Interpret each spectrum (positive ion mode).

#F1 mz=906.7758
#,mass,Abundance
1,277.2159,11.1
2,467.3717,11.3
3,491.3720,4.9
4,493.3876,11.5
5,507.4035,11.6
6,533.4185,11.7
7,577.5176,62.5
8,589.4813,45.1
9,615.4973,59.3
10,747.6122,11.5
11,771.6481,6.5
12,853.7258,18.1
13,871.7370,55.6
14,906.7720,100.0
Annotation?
Tentative composition C55H104NO8+. RT 8.9 min.
Peak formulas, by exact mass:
- 906.7720 = precursor
- 871.7370 = C55H99O7+ (H2O + NH3 lost)
- 853.7258 = C55H97O6+ (2 H2O + NH3 lost)
- 747.6122 = C46H83O7+
- 589.4813 = C37H65O5+
- 577.5176 = C37H69O4+
- 533.4185 = C33H57O5+
- 507.4035 = C31H55O5+
- 493.3876 = C30H53O5+
- 491.3720 = C30H51O5+
- 467.3717 = C28H51O5+
- 277.2159 = C18H29O2+

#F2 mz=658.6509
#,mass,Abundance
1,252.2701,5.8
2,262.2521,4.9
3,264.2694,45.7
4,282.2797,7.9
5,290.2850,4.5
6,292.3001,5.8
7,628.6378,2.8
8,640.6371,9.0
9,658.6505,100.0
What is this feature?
Cer 18:1;O2/26:1, C44H85NO3, [M+H-H2O]+; ceramide by its class-specific fragments. Double-bond positions are not determined. RT 8.9 min.
Peak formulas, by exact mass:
- 658.6505 = precursor
- 640.6371 = C44H82NO+ (H2O lost)
- 628.6378 = C43H82NO+ (CH2O lost)
- 292.3001 = C20H38N+
- 290.2850 = C20H36N+
- 282.2797 = C18H36NO+
- 264.2694 = C18H34N+
- 262.2521 = C18H32N+
- 252.2701 = C17H34N+

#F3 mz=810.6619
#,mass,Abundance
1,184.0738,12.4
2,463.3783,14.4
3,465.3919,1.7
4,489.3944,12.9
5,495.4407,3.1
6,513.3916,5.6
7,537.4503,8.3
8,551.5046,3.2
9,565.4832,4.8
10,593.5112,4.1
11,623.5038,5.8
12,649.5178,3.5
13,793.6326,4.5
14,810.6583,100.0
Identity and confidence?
Level 3: TG 48:7 | C51H84O6 | [M+NH4]+. Sum composition; the individual chains are not resolved. RT 9.1 min.
Peak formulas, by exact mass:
- 810.6583 = precursor
- 793.6326 = C51H85O6+ (NH3 lost)
- 649.5178 = C43H69O4+
- 623.5038 = C41H67O4+
- 565.4832 = C35H65O5+
- 551.5046 = C35H67O4+
- 537.4503 = C33H61O5+
- 513.3916 = C33H53O4+
- 495.4407 = C31H59O4+
- 489.3944 = C31H53O4+
- 465.3919 = C29H53O4+
- 463.3783 = C29H51O4+

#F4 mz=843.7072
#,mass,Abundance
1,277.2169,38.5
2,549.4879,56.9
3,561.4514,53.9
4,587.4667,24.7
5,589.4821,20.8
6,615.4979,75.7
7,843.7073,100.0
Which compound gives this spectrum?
Ion formula C53H95O7+; adduct and structure open. This ion alone may not settle the call. Confidence 0.92. RT 9.1 min.
Peak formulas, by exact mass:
- 843.7073 = precursor
- 615.4979 = C39H67O5+
- 589.4821 = C37H65O5+
- 587.4667 = C37H63O5+
- 561.4514 = C35H61O5+
- 549.4879 = C35H65O4+
- 277.2169 = C18H29O2+

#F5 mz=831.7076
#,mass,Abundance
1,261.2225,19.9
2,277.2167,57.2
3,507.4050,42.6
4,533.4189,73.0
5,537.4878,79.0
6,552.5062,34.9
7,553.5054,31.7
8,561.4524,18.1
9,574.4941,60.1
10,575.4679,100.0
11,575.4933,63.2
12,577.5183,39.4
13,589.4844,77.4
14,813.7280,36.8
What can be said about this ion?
No confident match or formula. RT 9.2 min.

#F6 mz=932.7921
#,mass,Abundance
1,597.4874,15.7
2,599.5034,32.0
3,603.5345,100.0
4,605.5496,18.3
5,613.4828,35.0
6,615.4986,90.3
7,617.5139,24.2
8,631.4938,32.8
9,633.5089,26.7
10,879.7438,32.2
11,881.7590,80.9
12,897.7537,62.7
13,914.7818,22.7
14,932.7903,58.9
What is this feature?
Ion formula C57H106NO8+; adduct and structure open. Likely class: Glycerolipids. Confidence 0.99. RT 9.3 min.
Peak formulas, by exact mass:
- 932.7903 = precursor
- 914.7818 = C57H104NO7+ (H2O lost)
- 897.7537 = C57H101O7+ (H2O + NH3 lost)
- 879.7438 = C57H99O6+ (2 H2O + NH3 lost)
- 633.5089 = C39H69O6+
- 631.4938 = C39H67O6+
- 617.5139 = C39H69O5+
- 615.4986 = C39H67O5+
- 605.5496 = C39H73O4+
- 603.5345 = C39H71O4+
- 599.5034 = C39H67O4+

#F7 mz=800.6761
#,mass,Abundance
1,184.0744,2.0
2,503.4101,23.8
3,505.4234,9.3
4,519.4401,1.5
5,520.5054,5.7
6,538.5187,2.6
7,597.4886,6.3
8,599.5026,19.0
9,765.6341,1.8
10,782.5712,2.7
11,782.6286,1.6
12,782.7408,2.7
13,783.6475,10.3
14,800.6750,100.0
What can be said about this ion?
[M+NH4]+ of TG 47:5, C50H86O6 (rule-based lipid annotation). RT 9.3 min.
Peak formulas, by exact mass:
- 800.6750 = precursor
- 783.6475 = C50H87O6+ (NH3 lost)
- 599.5026 = C39H67O4+
- 597.4886 = C39H65O4+
- 538.5187 = C34H68NO3+
- 519.4401 = C33H59O4+
- 505.4234 = C32H57O4+
- 503.4101 = C32H55O4+

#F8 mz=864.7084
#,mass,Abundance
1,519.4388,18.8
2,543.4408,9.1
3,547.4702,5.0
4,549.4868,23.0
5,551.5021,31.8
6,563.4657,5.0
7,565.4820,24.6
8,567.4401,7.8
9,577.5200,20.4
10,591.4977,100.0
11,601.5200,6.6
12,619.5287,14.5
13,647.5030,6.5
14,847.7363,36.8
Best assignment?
Tentative composition C55H94NO6+. RT 9.6 min.
Peak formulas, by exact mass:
- 647.5030 = C43H67O4+
- 619.5287 = C39H71O5+
- 601.5200 = C39H69O4+
- 591.4977 = C37H67O5+
- 577.5200 = C37H69O4+
- 567.4401 = C37H59O4+
- 565.4820 = C35H65O5+
- 563.4657 = C35H63O5+
- 551.5021 = C35H67O4+
- 549.4868 = C35H65O4+
- 547.4702 = C35H63O4+
- 543.4408 = C35H59O4+
- 519.4388 = C33H59O4+

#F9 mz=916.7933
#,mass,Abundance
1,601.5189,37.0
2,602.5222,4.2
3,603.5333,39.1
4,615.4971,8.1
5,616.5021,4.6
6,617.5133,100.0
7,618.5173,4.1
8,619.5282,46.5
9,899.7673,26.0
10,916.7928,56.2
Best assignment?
Ion formula C57H106NO7+; adduct and structure open. Likely class: Glycerolipids. Confidence 0.99. RT 9.6 min.
Peak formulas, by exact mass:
- 916.7928 = precursor
- 899.7673 = C57H103O7+ (NH3 lost)
- 619.5282 = C39H71O5+
- 617.5133 = C39H69O5+
- 615.4971 = C39H67O5+
- 603.5333 = C39H71O4+
- 601.5189 = C39H69O4+

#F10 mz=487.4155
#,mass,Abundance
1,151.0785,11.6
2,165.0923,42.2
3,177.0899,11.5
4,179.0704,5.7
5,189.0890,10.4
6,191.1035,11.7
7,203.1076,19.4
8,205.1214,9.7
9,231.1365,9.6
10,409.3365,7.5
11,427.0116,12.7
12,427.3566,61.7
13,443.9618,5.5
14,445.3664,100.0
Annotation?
Unknown. RT 9.6 min.

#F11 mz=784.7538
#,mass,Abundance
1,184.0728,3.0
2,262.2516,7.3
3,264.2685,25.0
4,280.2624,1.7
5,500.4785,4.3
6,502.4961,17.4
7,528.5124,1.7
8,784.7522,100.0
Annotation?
Unassigned. RT 9.6 min.

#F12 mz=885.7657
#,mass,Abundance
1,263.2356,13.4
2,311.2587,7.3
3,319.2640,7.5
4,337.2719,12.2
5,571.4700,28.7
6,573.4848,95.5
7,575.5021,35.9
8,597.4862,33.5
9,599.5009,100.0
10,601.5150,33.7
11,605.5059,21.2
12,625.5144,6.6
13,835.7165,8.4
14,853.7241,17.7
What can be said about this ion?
Ion formula C55H101N2O6+; adduct and structure open. This ion alone may not settle the call. Confidence 0.97. RT 10.0 min.
Peak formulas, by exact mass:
- 625.5144 = C36H69N2O6+
- 601.5150 = C34H69N2O6+
- 573.4848 = C32H65N2O6+
- 337.2719 = C16H37N2O5+
- 319.2640 = C21H35O2+
- 311.2587 = C19H35O3+

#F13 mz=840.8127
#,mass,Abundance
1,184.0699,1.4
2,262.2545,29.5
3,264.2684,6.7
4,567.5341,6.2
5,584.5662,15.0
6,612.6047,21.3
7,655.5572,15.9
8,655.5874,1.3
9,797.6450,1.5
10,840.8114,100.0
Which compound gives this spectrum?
Not annotated. RT 10.2 min.

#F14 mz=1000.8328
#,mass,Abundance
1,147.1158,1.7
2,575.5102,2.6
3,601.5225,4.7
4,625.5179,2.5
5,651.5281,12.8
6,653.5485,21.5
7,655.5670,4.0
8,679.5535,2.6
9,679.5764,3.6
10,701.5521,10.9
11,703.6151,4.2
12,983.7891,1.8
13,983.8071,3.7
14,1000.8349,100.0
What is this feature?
Ion formula C65H110NO6+; adduct and structure open. Confidence 0.96. RT 10.4 min.
Peak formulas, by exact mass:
- 1000.8349 = precursor
- 983.8071 = C65H107O6+ (NH3 lost)
- 703.6151 = C44H81NO5+•
- 701.5521 = C47H73O4+
- 679.5764 = C41H77NO6+•
- 679.5535 = C44H73NO4+•
- 655.5670 = C43H75O4+
- 653.5485 = C43H73O4+
- 625.5179 = C41H69O4+

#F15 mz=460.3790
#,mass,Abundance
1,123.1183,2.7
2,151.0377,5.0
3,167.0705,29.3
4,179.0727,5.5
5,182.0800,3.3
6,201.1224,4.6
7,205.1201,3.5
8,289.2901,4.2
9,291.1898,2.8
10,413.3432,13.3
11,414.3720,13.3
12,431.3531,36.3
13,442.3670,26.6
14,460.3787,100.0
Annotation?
Tentative composition C29H50NO3+. Confidence 0.88. RT 10.5 min.
Peak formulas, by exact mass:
- 460.3787 = precursor
- 442.3670 = C29H48NO2+ (H2O lost)
- 431.3531 = C28H47O3+ (CH3N lost)
- 414.3720 = C28H48NO+ (CH2O2 lost)
- 413.3432 = C28H45O2+ (CH5NO lost)
- 289.2901 = C21H37+
- 167.0705 = C9H11O3+

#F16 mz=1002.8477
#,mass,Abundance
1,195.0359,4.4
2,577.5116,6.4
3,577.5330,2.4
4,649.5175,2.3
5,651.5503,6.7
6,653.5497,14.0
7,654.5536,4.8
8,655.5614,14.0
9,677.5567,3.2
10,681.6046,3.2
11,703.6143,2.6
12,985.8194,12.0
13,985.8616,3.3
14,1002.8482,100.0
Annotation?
Ion formula C65H112NO6+; adduct and structure open. Confidence 0.97. RT 10.5 min.
Peak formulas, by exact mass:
- 1002.8482 = precursor
- 985.8194 = C65H109O6+ (NH3 lost)
- 703.6143 = C44H81NO5+•
- 681.6046 = C42H81O6+
- 677.5567 = C41H75NO6+•
- 653.5497 = C43H73O4+
- 649.5175 = C43H69O4+
- 577.5330 = C41H69O+

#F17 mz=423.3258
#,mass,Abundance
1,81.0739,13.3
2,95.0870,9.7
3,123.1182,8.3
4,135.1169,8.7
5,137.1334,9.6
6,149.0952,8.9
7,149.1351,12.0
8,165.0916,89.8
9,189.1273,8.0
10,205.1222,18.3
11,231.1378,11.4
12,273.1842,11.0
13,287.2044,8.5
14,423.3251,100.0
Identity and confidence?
Ion formula C29H43O2+; adduct and structure open. Confidence 1.00. RT 10.5 min.
Peak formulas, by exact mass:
- 423.3251 = precursor
- 273.1842 = C18H25O2+
- 231.1378 = C15H19O2+
- 205.1222 = C13H17O2+
- 189.1273 = C13H17O+
- 165.0916 = C10H13O2+
- 137.1334 = C10H17+
- 135.1169 = C10H15+
Possible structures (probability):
- 0.30 Vatiquinone, CC(C)=CCCC(C)=CCCC(C)=CCCC(C)(O)CCC1=C(C)C(=O)C(C)=C(C)C1=O as [M+H-H2O]+
- 0.10 CC(C)=CCCC(C)=CC=CC(C)=CCCC1(C)CCc2c(C)c(O)c(C)c(C)c2O1 as [M+H]+
- 0.60 not listed

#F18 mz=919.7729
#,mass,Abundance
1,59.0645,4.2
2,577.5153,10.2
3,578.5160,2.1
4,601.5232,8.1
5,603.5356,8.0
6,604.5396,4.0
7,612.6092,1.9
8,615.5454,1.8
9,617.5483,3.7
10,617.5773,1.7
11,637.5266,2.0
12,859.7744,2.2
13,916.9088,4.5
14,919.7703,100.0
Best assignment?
Tentative composition C58H104NaO6+. RT 10.6 min.
Peak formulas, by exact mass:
- 919.7703 = precursor
- 615.5454 = C42H72NaO+
- 577.5153 = C35H70NaO4+

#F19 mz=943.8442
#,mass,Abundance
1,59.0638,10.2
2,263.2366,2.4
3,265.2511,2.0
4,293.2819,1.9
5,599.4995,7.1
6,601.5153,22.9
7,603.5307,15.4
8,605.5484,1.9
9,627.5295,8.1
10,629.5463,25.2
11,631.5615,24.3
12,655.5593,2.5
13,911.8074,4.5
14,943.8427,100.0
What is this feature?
Ion formula C59H111N2O6+; adduct and structure open. This ion alone may not settle the call. Confidence 0.95. RT 10.7 min.
Peak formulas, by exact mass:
- 943.8427 = precursor
- 655.5593 = C38H75N2O6+
- 631.5615 = C36H75N2O6+
- 629.5463 = C36H73N2O6+
- 627.5295 = C36H71N2O6+
- 603.5307 = C34H71N2O6+
- 601.5153 = C34H69N2O6+
- 599.4995 = C34H67N2O6+
- 263.2366 = C18H31O+

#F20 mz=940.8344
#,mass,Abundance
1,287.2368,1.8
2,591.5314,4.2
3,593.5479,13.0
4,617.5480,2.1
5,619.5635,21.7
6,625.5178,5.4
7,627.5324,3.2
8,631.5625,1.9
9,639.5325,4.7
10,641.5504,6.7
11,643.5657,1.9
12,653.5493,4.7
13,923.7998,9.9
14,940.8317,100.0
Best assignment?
Ion formula C60H110NO6+; adduct and structure open. Confidence 0.99. RT 10.7 min.
Peak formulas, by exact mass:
- 940.8317 = precursor
- 653.5493 = C43H73O4+
- 643.5657 = C42H75O4+
- 641.5504 = C42H73O4+
- 639.5325 = C42H71O4+
- 627.5324 = C41H71O4+
- 625.5178 = C41H69O4+
- 619.5635 = C40H75O4+
- 617.5480 = C40H73O4+
- 593.5479 = C38H73O4+
- 287.2368 = C20H31O+

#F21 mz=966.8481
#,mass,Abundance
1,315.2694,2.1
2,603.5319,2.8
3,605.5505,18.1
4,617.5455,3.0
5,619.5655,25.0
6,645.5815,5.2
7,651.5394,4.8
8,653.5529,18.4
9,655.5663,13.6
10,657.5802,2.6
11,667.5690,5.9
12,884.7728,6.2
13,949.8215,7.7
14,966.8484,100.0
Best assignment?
Ion formula C62H112NO6+; adduct and structure open. Likely class: Glycerolipids. Confidence 0.97. RT 10.7 min.
Peak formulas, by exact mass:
- 966.8484 = precursor
- 949.8215 = C62H109O6+ (NH3 lost)
- 884.7728 = C56H102NO6+ (C6H10 lost)
- 667.5690 = C44H75O4+
- 657.5802 = C43H77O4+
- 655.5663 = C43H75O4+
- 653.5529 = C43H73O4+
- 645.5815 = C42H77O4+
- 619.5655 = C40H75O4+
- 605.5505 = C39H73O4+
- 315.2694 = C22H35O+

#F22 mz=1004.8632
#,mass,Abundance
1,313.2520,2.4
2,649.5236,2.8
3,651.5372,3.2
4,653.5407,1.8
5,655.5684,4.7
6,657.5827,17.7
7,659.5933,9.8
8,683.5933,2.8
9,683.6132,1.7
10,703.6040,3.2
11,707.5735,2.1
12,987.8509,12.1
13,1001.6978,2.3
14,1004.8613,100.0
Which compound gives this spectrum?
Lipid: TG 62:8 (C65H110O6, [M+NH4]+). RT 10.8 min.
Peak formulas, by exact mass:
- 1004.8613 = precursor
- 703.6040 = C48H79O3+
- 683.6132 = C49H79O+
- 657.5827 = C43H77O4+
- 655.5684 = C43H75O4+
- 651.5372 = C43H71O4+
- 313.2520 = C22H33O+

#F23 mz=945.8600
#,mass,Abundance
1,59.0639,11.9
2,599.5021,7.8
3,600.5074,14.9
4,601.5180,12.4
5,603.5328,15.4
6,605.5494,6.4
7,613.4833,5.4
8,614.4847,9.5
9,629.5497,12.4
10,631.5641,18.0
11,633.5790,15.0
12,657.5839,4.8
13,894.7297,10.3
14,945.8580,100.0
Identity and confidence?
Ion formula C59H113N2O6+; adduct and structure open. This ion alone may not settle the call. Confidence 0.98. RT 10.8 min.
Peak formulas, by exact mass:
- 945.8580 = precursor
- 657.5839 = C43H77O4+
- 599.5021 = C34H67N2O6+

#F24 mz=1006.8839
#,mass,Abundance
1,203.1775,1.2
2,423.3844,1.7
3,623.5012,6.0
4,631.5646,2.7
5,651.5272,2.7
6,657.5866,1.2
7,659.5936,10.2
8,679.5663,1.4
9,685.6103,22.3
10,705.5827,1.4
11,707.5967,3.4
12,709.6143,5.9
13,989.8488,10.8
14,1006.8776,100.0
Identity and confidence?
Level 3: TG 62:7 | C65H112O6 | [M+NH4]+. RT 10.9 min.
Peak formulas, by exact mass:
- 1006.8776 = precursor
- 989.8488 = C65H113O6+ (NH3 lost)
- 709.6143 = C47H81O4+
- 707.5967 = C47H79O4+
- 705.5827 = C47H77O4+
- 685.6103 = C45H81O4+
- 679.5663 = C45H75O4+
- 631.5646 = C41H75O4+
- 623.5012 = C41H67O4+
- 423.3844 = C27H51O3+

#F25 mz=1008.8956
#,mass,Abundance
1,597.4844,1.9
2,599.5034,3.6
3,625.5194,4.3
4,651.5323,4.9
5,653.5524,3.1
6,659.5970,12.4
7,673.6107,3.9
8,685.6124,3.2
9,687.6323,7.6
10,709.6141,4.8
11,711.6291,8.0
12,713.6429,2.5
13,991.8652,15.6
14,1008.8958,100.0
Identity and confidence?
Ion formula C65H118NO6+; adduct and structure open. Confidence 0.98. RT 11.0 min.
Peak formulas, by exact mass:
- 1008.8958 = precursor
- 991.8652 = C65H115O6+ (NH3 lost)
- 713.6429 = C47H85O4+
- 711.6291 = C47H83O4+
- 709.6141 = C47H81O4+
- 685.6124 = C45H81O4+
- 673.6107 = C44H81O4+
- 659.5970 = C43H79O4+
- 653.5524 = C43H73O4+
- 651.5323 = C43H71O4+
- 625.5194 = C41H69O4+
- 599.5034 = C39H67O4+

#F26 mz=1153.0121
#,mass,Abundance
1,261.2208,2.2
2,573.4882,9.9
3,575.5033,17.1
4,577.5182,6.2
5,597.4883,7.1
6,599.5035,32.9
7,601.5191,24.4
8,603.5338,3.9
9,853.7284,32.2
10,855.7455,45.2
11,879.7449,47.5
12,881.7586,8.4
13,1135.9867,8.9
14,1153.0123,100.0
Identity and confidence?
C73H134NO8+; most likely C73H130O8 as [M+NH4]+. No structure assigned. Confidence 0.98. RT 11.0 min.
Peak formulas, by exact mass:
- 1153.0123 = precursor
- 1135.9867 = C73H131O8+ (NH3 lost)
- 881.7586 = C57H101O6+
- 879.7449 = C57H99O6+
- 855.7455 = C55H99O6+
- 853.7284 = C55H97O6+
- 261.2208 = C18H29O+

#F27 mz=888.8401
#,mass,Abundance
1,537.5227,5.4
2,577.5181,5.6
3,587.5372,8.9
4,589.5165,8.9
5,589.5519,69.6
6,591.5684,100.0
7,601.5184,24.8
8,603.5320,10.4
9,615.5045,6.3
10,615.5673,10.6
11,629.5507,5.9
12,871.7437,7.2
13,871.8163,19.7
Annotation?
Tentative composition C57H110NO5+. RT 11.0 min.
Peak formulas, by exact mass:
- 871.8163 = C57H107O5+ (NH3 lost)
- 603.5320 = C39H71O4+
- 591.5684 = C39H75O3+
- 589.5165 = C38H69O4+
- 587.5372 = C39H71O3+
- 577.5181 = C37H69O4+
- 537.5227 = C35H69O3+

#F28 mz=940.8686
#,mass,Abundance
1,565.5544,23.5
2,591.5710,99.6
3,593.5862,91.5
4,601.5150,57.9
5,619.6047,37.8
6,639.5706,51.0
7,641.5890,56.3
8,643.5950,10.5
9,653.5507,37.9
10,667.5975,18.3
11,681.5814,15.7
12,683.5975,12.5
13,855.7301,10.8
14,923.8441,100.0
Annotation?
Tentative composition C61H114NO5+. RT 11.2 min.
Peak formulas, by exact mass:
- 923.8441 = C61H111O5+ (NH3 lost)
- 683.5975 = C45H79O4+
- 641.5890 = C43H77O3+
- 639.5706 = C43H75O3+
- 619.6047 = C41H79O3+
- 593.5862 = C39H77O3+
- 591.5710 = C39H75O3+
- 565.5544 = C37H73O3+

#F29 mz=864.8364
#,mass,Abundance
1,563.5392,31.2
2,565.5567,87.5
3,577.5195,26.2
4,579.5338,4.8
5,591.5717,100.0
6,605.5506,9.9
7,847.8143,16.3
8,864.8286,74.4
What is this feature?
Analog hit: TG O-50:1 | [M+NH4]+ | delta +28.0313 | +C2H4. Ion C55H110NO5+, neutral C55H106O5. The scaffold is a hypothesis. RT 11.2 min.
Peak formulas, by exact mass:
- 864.8286 = precursor
- 847.8143 = C55H107O5+ (NH3 lost)
- 591.5717 = C39H75O3+
- 579.5338 = C37H71O4+
- 565.5567 = C37H73O3+
- 563.5392 = C37H71O3+

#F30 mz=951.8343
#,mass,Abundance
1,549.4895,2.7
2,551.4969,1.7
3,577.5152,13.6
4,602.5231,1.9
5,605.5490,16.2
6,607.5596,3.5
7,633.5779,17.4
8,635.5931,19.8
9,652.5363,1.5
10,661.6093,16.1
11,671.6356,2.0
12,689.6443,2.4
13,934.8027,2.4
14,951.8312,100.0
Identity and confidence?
Tentative composition C60H112NaO6+. RT 11.2 min.
Peak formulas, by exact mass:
- 951.8312 = precursor
- 661.6093 = C41H82NaO4+
- 635.5931 = C39H80NaO4+
- 633.5779 = C39H78NaO4+
- 577.5152 = C35H70NaO4+
- 549.4895 = C35H65O4+

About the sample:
Source given for the study: Homo sapiens/Rattus norvegicus
Study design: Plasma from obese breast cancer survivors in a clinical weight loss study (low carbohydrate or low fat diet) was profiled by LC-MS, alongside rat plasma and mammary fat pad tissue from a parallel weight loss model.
Sample: method: QTOF positive mode
Dataset: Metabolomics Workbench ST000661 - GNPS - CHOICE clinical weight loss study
Keywords: Metabolomics Workbench, ST000661, MS analysis
Accession: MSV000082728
